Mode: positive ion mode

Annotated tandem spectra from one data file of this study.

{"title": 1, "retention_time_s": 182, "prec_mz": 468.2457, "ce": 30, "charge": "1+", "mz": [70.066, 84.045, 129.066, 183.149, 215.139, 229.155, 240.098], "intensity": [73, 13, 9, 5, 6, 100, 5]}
The ion is C21H34N5O7+.
Fragment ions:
- 70.066 C4H8N+
- 84.045 C4H6NO+
- 129.066 C5H9N2O2+
- 183.149 C10H19N2O+
- 215.139 C10H19N2O3+
- 229.155 C11H21N2O3+
- 240.098 C10H14N3O4+

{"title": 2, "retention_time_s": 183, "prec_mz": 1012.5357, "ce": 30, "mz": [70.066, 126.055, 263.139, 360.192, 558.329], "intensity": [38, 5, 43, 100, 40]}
Unknown.

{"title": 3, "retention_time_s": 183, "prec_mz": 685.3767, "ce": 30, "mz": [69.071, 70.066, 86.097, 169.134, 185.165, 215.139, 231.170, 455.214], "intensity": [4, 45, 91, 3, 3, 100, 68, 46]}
Unassigned.

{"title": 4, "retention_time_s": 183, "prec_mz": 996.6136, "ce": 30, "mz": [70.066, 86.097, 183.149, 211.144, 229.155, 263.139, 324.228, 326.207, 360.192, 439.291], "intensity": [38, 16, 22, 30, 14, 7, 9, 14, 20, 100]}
Unknown.

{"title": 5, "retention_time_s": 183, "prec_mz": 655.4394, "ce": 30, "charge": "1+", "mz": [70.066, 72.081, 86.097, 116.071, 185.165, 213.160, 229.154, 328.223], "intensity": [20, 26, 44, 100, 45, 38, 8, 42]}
The ion is C32H59N6O8+. Class: Carboxylic acids and derivatives.
Fragment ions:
- 70.066 C4H8N+
- 72.081 C4H10N+
- 86.097 C5H12N+
- 116.071 C5H10NO2+
- 185.165 C10H21N2O+
- 213.160 C11H21N2O2+
- 229.154 C11H21N2O3+
- 328.223 C16H30N3O4+
Candidates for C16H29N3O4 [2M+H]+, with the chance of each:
- Val-Ile-Pro, CCC(C)C(NC(=O)C(N)C(C)C)C(=O)N1CCCC1C(=O)O (10%)
- Val-Leu-Pro, CC(C)CC(NC(=O)C(N)C(C)C)C(=O)N1CCCC1C(=O)O (4%)
- none of these (86%)

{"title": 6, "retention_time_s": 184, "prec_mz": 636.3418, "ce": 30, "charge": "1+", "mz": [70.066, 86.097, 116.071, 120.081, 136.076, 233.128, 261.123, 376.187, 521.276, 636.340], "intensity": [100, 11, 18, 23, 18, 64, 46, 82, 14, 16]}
Ion C34H46N5O7+, likely [M+H]+ of C34H45N5O7; structure open.
Fragment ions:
- 70.066 C4H8N+
- 86.097 C5H12N+
- 116.071 C5H10NO2+
- 120.081 C8H10N+
- 136.076 C8H10NO+
- 233.128 C13H17N2O2+
- 261.123 C14H17N2O3+
- 376.187 C19H26N3O5+
- 521.276 C29H37N4O5+
- 636.340 C34H46N5O7+ precursor
Candidates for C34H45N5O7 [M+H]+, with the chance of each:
- CCC(C)C(NC(=O)C(N)Cc1ccccc1)C(=O)N1CCCC1C(=O)NC(Cc1ccc(O)cc1)C(=O)N1CCCC1C(=O)O (in silico) (7%)
- CC(C)CC(NC(=O)C(N)Cc1ccccc1)C(=O)N1CCCC1C(=O)NC(Cc1ccc(O)cc1)C(=O)N1CCCC1C(=O)O (in silico) (3%)
- none of these (90%)

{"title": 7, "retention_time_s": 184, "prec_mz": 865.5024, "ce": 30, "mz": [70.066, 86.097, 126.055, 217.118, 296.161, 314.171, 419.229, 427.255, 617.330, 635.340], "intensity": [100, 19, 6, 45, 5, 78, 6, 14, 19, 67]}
Not annotated.

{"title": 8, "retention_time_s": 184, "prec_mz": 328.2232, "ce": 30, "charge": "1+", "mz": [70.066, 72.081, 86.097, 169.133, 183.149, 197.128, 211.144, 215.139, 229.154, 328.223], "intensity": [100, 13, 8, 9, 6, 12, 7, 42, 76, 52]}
The ion is C16H30N3O4+. Class: Carboxylic acids and derivatives.
Fragment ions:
- 70.066 C4H8N+
- 72.081 C4H10N+
- 86.097 C5H12N+
- 169.133 C9H17N2O+
- 183.149 C10H19N2O+
- 197.128 C10H17N2O2+
- 211.144 C11H19N2O2+
- 215.139 C10H19N2O3+
- 229.154 C11H21N2O3+ loss of C5H9NO
- 328.223 C16H30N3O4+ precursor
